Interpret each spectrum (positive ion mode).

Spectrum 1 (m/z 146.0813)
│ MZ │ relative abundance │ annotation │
│ 86.0602 │ 100 │ C4H8NO+ loss of C2H4O2 │
│ 82.0654 │ 38 │ C5H8N+ loss of CH2O2 + H2O │
│ 122.9704 │ 30 │  │
│ 61.0110 │ 30 │  │
│ 55.0547 │ 29 │ C4H7+ loss of C2H5NO3 │
│ 101.0422 │ 28 │  │
│ 87.0265 │ 27 │  │
│ 121.9661 │ 26 │  │
│ 98.0602 │ 23 │ C5H8NO+ loss of CH4O2 │
│ 146.0817 │ 14 │ precursor │
│ 81.0339 │ 8 │ C5H5O+ loss of CH7NO2 │
│ 65.0059 │ 7 │  │
│ 128.0708 │ 6 │ C6H10NO2+ loss of H2O │
│ 70.0651 │ 6 │ C4H8N+ loss of C2H4O3 │
│ 62.9291 │ 5 │  │
│ 128.0500 │ 5 │  │
│ 75.0260 │ 5 │  │
│ 110.9117 │ 5 │  │
│ 129.0369 │ 4 │  │
-> C6H12NO3+; most likely C6H11NO3 as [M+H]+. No structure assigned. Elutes at 125 s. CE 30.
Possible structures for C6H11NO3 [M+H]+ (probability): 4-acetamidobutanoate, CC(=O)NCCCC(=O)O 47% | other 53%

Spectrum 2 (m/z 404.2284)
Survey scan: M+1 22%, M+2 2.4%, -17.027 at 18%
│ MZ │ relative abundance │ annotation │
│ 207.1381 │ 100 │ C13H19O2+ │
│ 207.0655 │ 55 │ C11H11O4+ │
│ 165.1277 │ 53 │ C11H17O+ │
│ 149.0963 │ 36 │ C10H13O+ │
│ 107.0856 │ 30 │ C8H11+ │
│ 123.0805 │ 29 │ C8H11O+ │
│ 183.1381 │ 28 │ C11H19O2+ │
│ 189.1276 │ 24 │ C13H17O+ │
│ 167.1067 │ 20 │ C10H15O2+ │
│ 147.1169 │ 20 │ C11H15+ │
│ 121.1014 │ 19 │ C9H13+ │
│ 225.1487 │ 17 │ C13H21O3+ │
│ 85.0285 │ 17 │ C4H5O2+ │
│ 369.1178 │ 14 │  │
│ 151.0756 │ 12 │ C9H11O2+ │
│ 81.0701 │ 11 │ C6H9+ │
│ 97.0284 │ 10 │ C5H5O2+ │
│ 105.0701 │ 9 │ C8H9+ │
│ 95.0492 │ 8 │ C6H7O+ │
│ 111.1171 │ 8 │ C8H15+ │
│ 125.0965 │ 8 │ C8H13O+ │
│ 175.0392 │ 8 │ C10H7O3+ │
-> C19H34NO8+; most likely C19H30O8 as [M+NH4]+. No structure assigned. Elutes at 125 s. CE 30.

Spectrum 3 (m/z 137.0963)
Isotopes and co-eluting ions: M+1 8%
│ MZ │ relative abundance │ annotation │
│ 137.0963 │ 100 │ precursor │
│ 122.0727 │ 33 │ C8H10O+• │
│ 109.1014 │ 20 │ C8H13+ loss of CO │
│ 67.0544 │ 9 │ C5H7+ loss of C4H6O │
│ 119.0857 │ 7 │ C9H11+ loss of H2O │
│ 55.0546 │ 4 │ C4H7+ loss of C5H6O │
│ 73.0649 │ 4 │ C4H9O+ loss of C5H4 │
│ 121.0649 │ 4 │ C8H9O+ loss of CH4 │
│ 95.0857 │ 3 │ C7H11+ loss of C2H2O │
│ 81.0699 │ 3 │ C6H9+ loss of C3H4O │
│ 91.0545 │ 2 │ C7H7+ loss of C2H6O │
│ 122.0364 │ 2 │  │
│ 107.0487 │ 1 │  │
│ 135.0804 │ 1 │  │
-> Ion formula C9H13O+; adduct and structure open. Elutes at 125 s. CE 30.

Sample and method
Species: Arabidopsis thaliana
MS platform: Thermo Q Exactive HF hybrid Orbitrap
Method: HILIC amide, positive mode
Material: plant tissue
Project: Arabidopsis Nit1 knockout metabolomics
Repository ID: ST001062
